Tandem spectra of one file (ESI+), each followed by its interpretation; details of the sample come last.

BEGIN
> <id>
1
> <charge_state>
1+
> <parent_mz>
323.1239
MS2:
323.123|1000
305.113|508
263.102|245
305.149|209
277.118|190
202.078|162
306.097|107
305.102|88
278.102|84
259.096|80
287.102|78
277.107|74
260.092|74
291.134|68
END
Ion formula C15H19N2O6+; adduct and structure open. Estimated probability 0.96. Elutes at 2.5 min.
Assigned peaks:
  260.092: C14H14NO4+
  263.102: C13H15N2O4+
  277.118: C14H17N2O4+
  278.102: C14H16NO5+
  287.102: C15H15N2O4+
  305.113: C15H17N2O5+
  306.097: C15H16NO6+
  323.123: C15H19N2O6+ (precursor)

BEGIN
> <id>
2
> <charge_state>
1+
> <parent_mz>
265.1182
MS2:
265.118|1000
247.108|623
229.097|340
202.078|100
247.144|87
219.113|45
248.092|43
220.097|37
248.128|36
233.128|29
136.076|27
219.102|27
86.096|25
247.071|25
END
Ion formula C13H17N2O4+; adduct and structure open. Estimated probability 1.00. Elutes at 2.6 min.
Assigned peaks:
  86.096: C5H12N+
  136.076: C8H10NO+
  219.113: C12H15N2O2+
  220.097: C12H14NO3+
  229.097: C13H13N2O2+
  247.108: C13H15N2O3+
  248.092: C13H14NO4+
  265.118: C13H17N2O4+ (precursor)

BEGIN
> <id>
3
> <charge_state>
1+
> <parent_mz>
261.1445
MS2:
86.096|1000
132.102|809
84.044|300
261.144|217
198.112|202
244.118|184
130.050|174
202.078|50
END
Neutral formula C11H20N2O5 ([M+H]+); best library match gamma-Glutamylleucine, SMILES CC(C)CC(NC(=O)CCC(N)C(=O)O)C(=O)O. No standard was run, so an isomer is possible. (Organic acids and derivatives / Carboxylic acids and derivatives). Elutes at 2.5 min.
Assigned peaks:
  84.044: C4H6NO+
  86.096: C5H12N+
  130.050: C5H8NO3+
  132.102: C6H14NO2+
  198.112: C10H16NO3+
  244.118: C11H18NO5+
  261.144: C11H21N2O5+ (precursor)

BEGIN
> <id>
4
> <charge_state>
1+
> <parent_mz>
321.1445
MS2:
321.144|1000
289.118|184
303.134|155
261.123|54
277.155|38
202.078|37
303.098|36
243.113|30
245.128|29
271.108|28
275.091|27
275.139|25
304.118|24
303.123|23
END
C16H21N2O5+; most likely C16H20N2O5 as [M+H]+. No structure assigned. Estimated probability 0.73. Elutes at 2.9 min.
Assigned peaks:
  243.113: C14H15N2O2+
  245.128: C14H17N2O2+
  261.123: C14H17N2O3+
  271.108: C15H15N2O3+
  275.091: C15H15O5+
  275.139: C15H19N2O3+
  277.155: C15H21N2O3+
  289.118: C15H17N2O4+
  303.134: C16H19N2O4+
  304.118: C16H18NO5+
  321.144: C16H21N2O5+ (precursor)

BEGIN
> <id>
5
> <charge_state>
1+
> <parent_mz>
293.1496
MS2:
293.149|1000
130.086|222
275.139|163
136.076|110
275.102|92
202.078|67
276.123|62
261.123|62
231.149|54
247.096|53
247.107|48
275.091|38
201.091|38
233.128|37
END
C15H21N2O4+; most likely C15H20N2O4 as [M+H]+. No structure assigned. Estimated probability 0.72. Elutes at 3.0 min.
Assigned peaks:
  130.086: C6H12NO2+
  136.076: C8H10NO+
  201.091: C13H13O2+
  231.149: C14H19N2O+
  233.128: C13H17N2O2+
  247.096: C14H15O4+
  247.107: C13H15N2O3+
  261.123: C14H17N2O3+
  275.139: C15H19N2O3+
  276.123: C15H18NO4+
  293.149: C15H21N2O4+ (precursor)
Candidates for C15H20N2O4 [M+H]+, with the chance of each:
  NC(Cc1ccc(O)cc1)C(=O)N1CCCCC1C(=O)O: 4%
  Bripiodionen, CC(C)C1OC(=C2C(=O)C(CC(N)=O)N=C2O)C=CC1C: 4%
  NC(Cc1ccc(O)cc1)C(=O)N1CCCC(C(=O)O)C1: 3%
  none of these: 89%

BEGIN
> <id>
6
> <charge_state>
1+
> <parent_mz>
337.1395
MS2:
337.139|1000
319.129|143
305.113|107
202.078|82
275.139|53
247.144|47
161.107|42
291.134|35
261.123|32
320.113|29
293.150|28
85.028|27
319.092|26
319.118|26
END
Ion formula C16H21N2O6+; adduct and structure open. Estimated probability 0.96. Elutes at 2.7 min.
Assigned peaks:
  85.028: C4H5O2+
  161.107: C10H13N2+
  247.144: C14H19N2O2+
  261.123: C14H17N2O3+
  275.139: C15H19N2O3+
  291.134: C15H19N2O4+
  293.150: C15H21N2O4+
  305.113: C15H17N2O5+
  319.129: C16H19N2O5+
  320.113: C16H18NO6+
  337.139: C16H21N2O6+ (precursor)

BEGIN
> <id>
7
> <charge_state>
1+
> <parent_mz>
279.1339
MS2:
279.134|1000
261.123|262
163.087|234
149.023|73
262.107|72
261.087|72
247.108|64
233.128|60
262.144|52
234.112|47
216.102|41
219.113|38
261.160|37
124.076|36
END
Unknown. Elutes at 2.6 min.

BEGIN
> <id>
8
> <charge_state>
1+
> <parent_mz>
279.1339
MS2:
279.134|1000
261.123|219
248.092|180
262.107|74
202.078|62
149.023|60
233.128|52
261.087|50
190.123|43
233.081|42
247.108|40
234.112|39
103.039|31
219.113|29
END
Tentative composition C14H19N2O4+. Estimated probability 0.84. Elutes at 2.7 min.
Assigned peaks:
  103.039: C4H7O3+
  149.023: C8H5O3+
  190.123: C12H16NO+
  219.113: C12H15N2O2+
  233.081: C13H13O4+
  233.128: C13H17N2O2+
  234.112: C13H16NO3+
  247.108: C13H15N2O3+
  248.092: C13H14NO4+
  261.123: C14H17N2O3+
  262.107: C14H16NO4+
  279.134: C14H19N2O4+ (precursor)

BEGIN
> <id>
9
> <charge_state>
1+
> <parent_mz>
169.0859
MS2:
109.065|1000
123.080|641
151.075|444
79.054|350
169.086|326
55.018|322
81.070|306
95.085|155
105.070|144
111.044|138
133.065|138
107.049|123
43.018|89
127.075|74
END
Ion formula C9H13O3+; adduct and structure open. Estimated probability 1.00. Elutes at 2.9 min.
Assigned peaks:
  43.018: C2H3O+
  55.018: C3H3O+
  79.054: C6H7+
  81.070: C6H9+
  95.085: C7H11+
  105.070: C8H9+
  107.049: C7H7O+
  109.065: C7H9O+
  111.044: C6H7O2+
  127.075: C7H11O2+
  133.065: C9H9O+
  151.075: C9H11O2+
  169.086: C9H13O3+ (precursor)

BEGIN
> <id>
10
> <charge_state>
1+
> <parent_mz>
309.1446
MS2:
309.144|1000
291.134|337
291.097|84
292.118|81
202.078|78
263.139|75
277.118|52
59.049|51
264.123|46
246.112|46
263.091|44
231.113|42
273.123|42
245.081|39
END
Ion formula C15H21N2O5+; adduct and structure open. Estimated probability 0.97. Elutes at 2.8 min.
Assigned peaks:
  59.049: C3H7O+
  231.113: C13H15N2O2+
  245.081: C14H13O4+
  246.112: C14H16NO3+
  263.091: C14H15O5+
  263.139: C14H19N2O3+
  264.123: C14H18NO4+
  273.123: C15H17N2O3+
  277.118: C14H17N2O4+
  291.134: C15H19N2O4+
  292.118: C15H18NO5+
  309.144: C15H21N2O5+ (precursor)

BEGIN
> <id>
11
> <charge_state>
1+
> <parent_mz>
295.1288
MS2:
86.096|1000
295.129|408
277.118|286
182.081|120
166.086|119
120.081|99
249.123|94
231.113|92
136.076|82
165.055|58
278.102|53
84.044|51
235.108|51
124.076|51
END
C14H19N2O5+; most likely C14H18N2O5 as [M+H]+. No structure assigned. Estimated probability 0.78. Elutes at 2.6 min.
Assigned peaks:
  84.044: C4H6NO+
  86.096: C5H12N+
  120.081: C8H10N+
  124.076: C7H10NO+
  136.076: C8H10NO+
  165.055: C9H9O3+
  166.086: C9H12NO2+
  182.081: C9H12NO3+
  231.113: C13H15N2O2+
  235.108: C12H15N2O3+
  249.123: C13H17N2O3+
  277.118: C14H17N2O4+
  278.102: C14H16NO5+
  295.129: C14H19N2O5+ (precursor)

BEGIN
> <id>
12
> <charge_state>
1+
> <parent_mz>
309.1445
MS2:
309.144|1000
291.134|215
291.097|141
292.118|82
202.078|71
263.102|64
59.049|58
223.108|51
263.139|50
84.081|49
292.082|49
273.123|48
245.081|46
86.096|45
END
Ion formula C15H21N2O5+; adduct and structure open. Estimated probability 0.98. Elutes at 2.5 min.
Assigned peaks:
  59.049: C3H7O+
  84.081: C5H10N+
  86.096: C5H12N+
  223.108: C11H15N2O3+
  245.081: C14H13O4+
  263.102: C13H15N2O4+
  263.139: C14H19N2O3+
  273.123: C15H17N2O3+
  291.134: C15H19N2O4+
  292.118: C15H18NO5+
  309.144: C15H21N2O5+ (precursor)

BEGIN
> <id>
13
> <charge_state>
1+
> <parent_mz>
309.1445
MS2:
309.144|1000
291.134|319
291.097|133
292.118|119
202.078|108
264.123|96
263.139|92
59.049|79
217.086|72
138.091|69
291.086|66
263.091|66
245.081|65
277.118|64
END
Ion formula C15H21N2O5+; adduct and structure open. Estimated probability 0.97. Elutes at 3.0 min.
Assigned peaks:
  59.049: C3H7O+
  138.091: C8H12NO+
  217.086: C13H13O3+
  245.081: C14H13O4+
  263.091: C14H15O5+
  263.139: C14H19N2O3+
  264.123: C14H18NO4+
  277.118: C14H17N2O4+
  291.134: C15H19N2O4+
  292.118: C15H18NO5+
  309.144: C15H21N2O5+ (precursor)

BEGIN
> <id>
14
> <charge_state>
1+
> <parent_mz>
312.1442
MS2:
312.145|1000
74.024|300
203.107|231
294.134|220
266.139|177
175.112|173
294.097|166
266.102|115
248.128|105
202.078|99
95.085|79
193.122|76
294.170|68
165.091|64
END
C15H22NO6+; most likely C15H21NO6 as [M+H]+. No structure assigned. Estimated probability 0.95. Elutes at 2.5 min.
Assigned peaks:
  74.024: C2H4NO2+
  95.085: C7H11+
  165.091: C10H13O2+
  175.112: C12H15O+
  193.122: C12H17O2+
  203.107: C13H15O2+
  248.128: C14H18NO3+
  266.102: C13H16NO5+
  266.139: C14H20NO4+
  294.134: C15H20NO5+
  312.145: C15H22NO6+ (precursor)
Candidates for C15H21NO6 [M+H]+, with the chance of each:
  Domoic acid, CC(=CC=CC(C)C(=O)O)C1CNC(C(=O)O)C1CC(=O)O: 28%
  none of these: 72%

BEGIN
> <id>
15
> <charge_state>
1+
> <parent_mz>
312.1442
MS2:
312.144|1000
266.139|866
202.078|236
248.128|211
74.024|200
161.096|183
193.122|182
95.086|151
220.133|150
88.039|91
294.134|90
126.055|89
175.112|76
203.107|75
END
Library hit: 3-Pyrrolidineacetic acid, 2-carboxy-4-[(1Z,3E,5R)-5-carboxy-1-methyl-1,3-hexadien-1-yl]-, (2S,3S,4S)-; C15H21NO6; [M+H]+; CC(=CC=CC(C)C(=O)O)C1CNC(C(=O)O)C1CC(=O)O. (Organic acids and derivatives > Carboxylic acids and derivatives). Elutes at 3.0 min.
Assigned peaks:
  74.024: C2H4NO2+
  88.039: C3H6NO2+
  95.086: C7H11+
  126.055: C6H8NO2+
  161.096: C11H13O+
  175.112: C12H15O+
  193.122: C12H17O2+
  203.107: C13H15O2+
  220.133: C13H18NO2+
  248.128: C14H18NO3+
  266.139: C14H20NO4+
  294.134: C15H20NO5+
  312.144: C15H22NO6+ (precursor)

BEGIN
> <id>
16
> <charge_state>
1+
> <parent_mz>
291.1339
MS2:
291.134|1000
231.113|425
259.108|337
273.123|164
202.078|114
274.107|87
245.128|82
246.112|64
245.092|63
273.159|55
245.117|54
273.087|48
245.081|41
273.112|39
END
Ion formula C15H19N2O4+; adduct and structure open. Estimated probability 1.00. Elutes at 2.9 min.
Assigned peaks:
  231.113: C13H15N2O2+
  245.081: C14H13O4+
  245.092: C13H13N2O3+
  245.128: C14H17N2O2+
  246.112: C14H16NO3+
  259.108: C14H15N2O3+
  273.123: C15H17N2O3+
  274.107: C15H16NO4+
  291.134: C15H19N2O4+ (precursor)

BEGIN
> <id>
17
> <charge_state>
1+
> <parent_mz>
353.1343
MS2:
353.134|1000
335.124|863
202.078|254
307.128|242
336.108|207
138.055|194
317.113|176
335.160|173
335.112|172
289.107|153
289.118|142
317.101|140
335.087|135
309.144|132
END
Ion formula C16H21N2O7+; adduct and structure open. Estimated probability 0.91. Elutes at 2.5 min.
Assigned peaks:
  138.055: C7H8NO2+
  289.118: C15H17N2O4+
  307.128: C15H19N2O5+
  309.144: C15H21N2O5+
  317.113: C16H17N2O5+
  335.124: C16H19N2O6+
  336.108: C16H18NO7+
  353.134: C16H21N2O7+ (precursor)

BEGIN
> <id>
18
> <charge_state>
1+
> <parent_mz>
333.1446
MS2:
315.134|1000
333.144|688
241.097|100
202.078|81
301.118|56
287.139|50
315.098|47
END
Ion formula C17H21N2O5+; adduct and structure open. Estimated probability 1.00. Elutes at 2.8 min.
Assigned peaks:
  241.097: C14H13N2O2+
  287.139: C16H19N2O3+
  301.118: C16H17N2O4+
  315.134: C17H19N2O4+
  333.144: C17H21N2O5+ (precursor)

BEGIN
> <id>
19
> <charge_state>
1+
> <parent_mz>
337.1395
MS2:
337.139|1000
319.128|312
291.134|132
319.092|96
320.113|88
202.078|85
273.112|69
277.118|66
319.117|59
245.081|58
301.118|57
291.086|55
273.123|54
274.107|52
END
Ion formula C16H21N2O6+; adduct and structure open. Estimated probability 0.95. Elutes at 2.5 min.
Assigned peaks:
  245.081: C14H13O4+
  273.123: C15H17N2O3+
  274.107: C15H16NO4+
  277.118: C14H17N2O4+
  291.086: C15H15O6+
  291.134: C15H19N2O4+
  301.118: C16H17N2O4+
  319.128: C16H19N2O5+
  320.113: C16H18NO6+
  337.139: C16H21N2O6+ (precursor)
Candidates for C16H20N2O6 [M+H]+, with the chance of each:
  Pyriferine C, COc1ccc(C)c(C(=O)C2(C)N=C(O)CCC(N)C(=O)O2)c1O: 15%
  none of these: 85%

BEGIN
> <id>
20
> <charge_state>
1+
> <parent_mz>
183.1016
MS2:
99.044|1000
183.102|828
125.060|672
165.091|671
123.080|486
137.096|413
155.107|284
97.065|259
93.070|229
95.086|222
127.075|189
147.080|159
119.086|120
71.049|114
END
Ion formula C10H15O3+; adduct and structure open. Estimated probability 1.00. Elutes at 3.0 min.
Assigned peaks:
  71.049: C4H7O+
  93.070: C7H9+
  95.086: C7H11+
  97.065: C6H9O+
  99.044: C5H7O2+
  119.086: C9H11+
  125.060: C7H9O2+
  127.075: C7H11O2+
  147.080: C10H11O+
  155.107: C9H15O2+
  165.091: C10H13O2+
  183.102: C10H15O3+ (precursor)

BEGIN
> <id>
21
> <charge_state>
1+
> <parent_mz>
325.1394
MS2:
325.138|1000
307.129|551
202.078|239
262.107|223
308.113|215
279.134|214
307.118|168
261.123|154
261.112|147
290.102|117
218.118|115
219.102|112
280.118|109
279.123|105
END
Ion formula C15H21N2O6+; adduct and structure open. Estimated probability 1.00. Elutes at 2.9 min.
Assigned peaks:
  218.118: C13H16NO2+
  219.102: C13H15O3+
  261.123: C14H17N2O3+
  262.107: C14H16NO4+
  279.134: C14H19N2O4+
  280.118: C14H18NO5+
  290.102: C15H16NO5+
  307.129: C15H19N2O5+
  308.113: C15H18NO6+
  325.138: C15H21N2O6+ (precursor)

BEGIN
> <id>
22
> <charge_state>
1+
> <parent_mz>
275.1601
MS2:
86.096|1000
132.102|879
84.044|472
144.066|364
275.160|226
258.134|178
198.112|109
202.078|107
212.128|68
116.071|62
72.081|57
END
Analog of gamma-Glutamylleucine (CC(C)CC(NC(=O)CCC(N)C(=O)O)C(=O)O); mass difference +14.0157, +CH2. That gives C12H22N2O5 ([M+H]+). Most simply one more CH2 (methylated form or homolog), position undetermined. Elutes at 3.1 min.
Assigned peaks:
  84.044: C4H6NO+
  86.096: C5H12N+
  116.071: C5H10NO2+
  132.102: C6H14NO2+
  144.066: C6H10NO3+
  198.112: C10H16NO3+
  212.128: C11H18NO3+
  258.134: C12H20NO5+
  275.160: C12H23N2O5+ (precursor)

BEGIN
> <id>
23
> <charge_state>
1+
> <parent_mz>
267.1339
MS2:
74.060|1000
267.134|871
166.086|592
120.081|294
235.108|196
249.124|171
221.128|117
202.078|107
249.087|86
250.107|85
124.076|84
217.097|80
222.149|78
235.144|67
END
Tentative: H-Thr-Phe-OH (C13H18N2O4, [M+H]+), CC(O)C(N)C(=O)NC(Cc1ccccc1)C(=O)O, or a close isomer. Compound class: Carboxylic acids and derivatives. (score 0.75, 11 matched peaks). Elutes at 2.5 min.
Assigned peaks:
  74.060: C3H8NO+
  120.081: C8H10N+
  166.086: C9H12NO2+
  221.128: C12H17N2O2+
  249.124: C13H17N2O3+
  267.134: C13H19N2O4+ (precursor)

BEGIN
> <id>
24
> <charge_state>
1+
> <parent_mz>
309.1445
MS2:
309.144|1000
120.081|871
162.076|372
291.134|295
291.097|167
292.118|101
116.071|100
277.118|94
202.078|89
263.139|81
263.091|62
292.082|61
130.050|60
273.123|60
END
C15H21N2O5+; most likely C15H20N2O5 as [M+H]+. No structure assigned. Likely class: Carboxylic acids and derivatives. Estimated probability 0.95. Elutes at 2.7 min.
Assigned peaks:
  116.071: C5H10NO2+
  120.081: C8H10N+
  130.050: C5H8NO3+
  162.076: C6H12NO4+
  263.091: C14H15O5+
  263.139: C14H19N2O3+
  273.123: C15H17N2O3+
  277.118: C14H17N2O4+
  291.134: C15H19N2O4+
  292.118: C15H18NO5+
  309.144: C15H21N2O5+ (precursor)

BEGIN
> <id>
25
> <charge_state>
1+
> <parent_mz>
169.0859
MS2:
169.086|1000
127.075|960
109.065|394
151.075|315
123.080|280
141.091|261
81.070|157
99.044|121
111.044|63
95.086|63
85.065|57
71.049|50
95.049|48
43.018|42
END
C9H13O3+; most likely C9H12O3 as [M+H]+. No structure assigned. Estimated probability 0.82. Elutes at 3.0 min.
Assigned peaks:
  43.018: C2H3O+
  71.049: C4H7O+
  81.070: C6H9+
  85.065: C5H9O+
  95.049: C6H7O+
  95.086: C7H11+
  99.044: C5H7O2+
  109.065: C7H9O+
  111.044: C6H7O2+
  127.075: C7H11O2+
  141.091: C8H13O2+
  151.075: C9H11O2+
  169.086: C9H13O3+ (precursor)
Candidates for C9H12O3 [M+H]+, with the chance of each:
  3-methyl-2-(3-oxobutyl)-2H-furan-5-one, CC(=O)CCC1OC(=O)C=C1C: 16%
  3,5-dimethyl-5-(2-oxopropyl)furan-2-one, CC(=O)CC1(C)C=C(C)C(=O)O1: 4%
  8-oxaspiro[4.5]decane-7,9-dione, O=C1CC2(CCCC2)CC(=O)O1: 3%
  none of these: 77%

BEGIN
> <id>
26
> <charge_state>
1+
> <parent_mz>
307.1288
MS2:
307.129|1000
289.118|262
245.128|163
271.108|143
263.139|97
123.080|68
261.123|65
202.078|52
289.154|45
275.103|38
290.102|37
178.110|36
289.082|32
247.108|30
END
Ion formula C15H19N2O5+; adduct and structure open. Estimated probability 0.99. Elutes at 2.4 min.
Assigned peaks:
  178.110: C10H14N2O+•
  245.128: C14H17N2O2+
  247.108: C13H15N2O3+
  261.123: C14H17N2O3+
  263.139: C14H19N2O3+
  271.108: C15H15N2O3+
  275.103: C14H15N2O4+
  289.118: C15H17N2O4+
  290.102: C15H16NO5+
  307.129: C15H19N2O5+ (precursor)

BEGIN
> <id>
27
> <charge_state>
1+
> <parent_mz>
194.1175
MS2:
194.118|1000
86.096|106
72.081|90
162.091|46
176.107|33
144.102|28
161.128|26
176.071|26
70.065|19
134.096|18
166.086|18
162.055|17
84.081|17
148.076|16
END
Ion formula C11H16NO2+; adduct and structure open. Estimated probability 0.98. Elutes at 2.5 min.
Assigned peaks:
  70.065: C4H8N+
  72.081: C4H10N+
  84.081: C5H10N+
  86.096: C5H12N+
  134.096: C9H12N+
  144.102: C7H14NO2+
  148.076: C9H10NO+
  162.091: C10H12NO+
  166.086: C9H12NO2+
  176.107: C11H14NO+
  194.118: C11H16NO2+ (precursor)

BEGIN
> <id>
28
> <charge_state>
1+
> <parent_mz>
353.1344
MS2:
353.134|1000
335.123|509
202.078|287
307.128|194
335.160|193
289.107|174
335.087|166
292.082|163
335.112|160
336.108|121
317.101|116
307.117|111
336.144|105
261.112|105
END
Ion formula C16H21N2O7+; adduct and structure open. Estimated probability 0.91. Elutes at 2.8 min.
Assigned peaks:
  261.112: C15H17O4+
  292.082: C14H14NO6+
  307.128: C15H19N2O5+
  335.123: C16H19N2O6+
  336.108: C16H18NO7+
  353.134: C16H21N2O7+ (precursor)

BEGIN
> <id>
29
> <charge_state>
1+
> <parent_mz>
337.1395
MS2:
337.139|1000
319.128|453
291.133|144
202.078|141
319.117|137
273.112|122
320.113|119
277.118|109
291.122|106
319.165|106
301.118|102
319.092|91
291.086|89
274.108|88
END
Ion formula C16H21N2O6+; adduct and structure open. Estimated probability 0.97. Elutes at 3.0 min.
Assigned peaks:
  274.108: C15H16NO4+
  277.118: C14H17N2O4+
  291.086: C15H15O6+
  291.133: C15H19N2O4+
  301.118: C16H17N2O4+
  319.128: C16H19N2O5+
  320.113: C16H18NO6+
  337.139: C16H21N2O6+ (precursor)
Candidates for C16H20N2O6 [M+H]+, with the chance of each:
  Pyriferine C, COc1ccc(C)c(C(=O)C2(C)N=C(O)CCC(N)C(=O)O2)c1O: 19%
  none of these: 81%

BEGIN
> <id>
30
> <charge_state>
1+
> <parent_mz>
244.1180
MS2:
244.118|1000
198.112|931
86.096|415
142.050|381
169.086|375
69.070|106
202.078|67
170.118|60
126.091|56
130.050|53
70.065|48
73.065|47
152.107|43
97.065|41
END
Ion formula C11H18NO5+; adduct and structure open. Likely class: Carboxylic acids and derivatives. Estimated probability 1.00. Elutes at 2.5 min.
Assigned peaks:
  69.070: C5H9+
  70.065: C4H8N+
  73.065: C4H9O+
  86.096: C5H12N+
  97.065: C6H9O+
  126.091: C7H12NO+
  130.050: C5H8NO3+
  142.050: C6H8NO3+
  152.107: C9H14NO+
  169.086: C9H13O3+
  170.118: C9H16NO2+
  198.112: C10H16NO3+
  244.118: C11H18NO5+ (precursor)

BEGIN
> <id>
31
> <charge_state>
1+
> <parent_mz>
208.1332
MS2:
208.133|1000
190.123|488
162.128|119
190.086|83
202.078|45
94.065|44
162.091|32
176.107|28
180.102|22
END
Ion formula C12H18NO2+; adduct and structure open. Estimated probability 1.00. Elutes at 2.7 min.
Assigned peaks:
  94.065: C6H8N+
  162.091: C10H12NO+
  162.128: C11H16N+
  176.107: C11H14NO+
  180.102: C10H14NO2+
  190.123: C12H16NO+
  208.133: C12H18NO2+ (precursor)

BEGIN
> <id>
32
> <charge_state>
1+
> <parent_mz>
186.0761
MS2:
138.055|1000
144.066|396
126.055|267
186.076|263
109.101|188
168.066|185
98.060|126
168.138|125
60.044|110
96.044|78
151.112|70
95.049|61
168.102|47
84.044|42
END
Ion formula C8H12NO4+; adduct and structure open. Likely class: Organooxygen compounds. Estimated probability 1.00. Elutes at 2.5 min.
Assigned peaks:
  60.044: C2H6NO+
  84.044: C4H6NO+
  95.049: C6H7O+
  96.044: C5H6NO+
  98.060: C5H8NO+
  126.055: C6H8NO2+
  138.055: C7H8NO2+
  144.066: C6H10NO3+
  168.066: C8H10NO3+
  186.076: C8H12NO4+ (precursor)

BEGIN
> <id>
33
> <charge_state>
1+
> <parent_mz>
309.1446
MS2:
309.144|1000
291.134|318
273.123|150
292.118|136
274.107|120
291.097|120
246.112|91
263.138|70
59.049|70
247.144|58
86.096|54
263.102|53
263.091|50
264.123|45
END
Ion formula C15H21N2O5+; adduct and structure open. Estimated probability 0.99. Elutes at 2.6 min.
Assigned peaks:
  59.049: C3H7O+
  86.096: C5H12N+
  246.112: C14H16NO3+
  247.144: C14H19N2O2+
  263.091: C14H15O5+
  263.102: C13H15N2O4+
  263.138: C14H19N2O3+
  264.123: C14H18NO4+
  273.123: C15H17N2O3+
  274.107: C15H16NO4+
  291.134: C15H19N2O4+
  292.118: C15H18NO5+
  309.144: C15H21N2O5+ (precursor)

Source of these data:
Acquired on: Orbitrap Exploris 120
Preparation in this study: Positive mode LC-MS/MS on an Orbitrap Exploris 120, data-dependent MS2 acquisition.
Material: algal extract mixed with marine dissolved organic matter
Method: positive mode, MS2, Orbitrap Exploris 120
Study: DOM Interlab LCMS Study - Lab 19
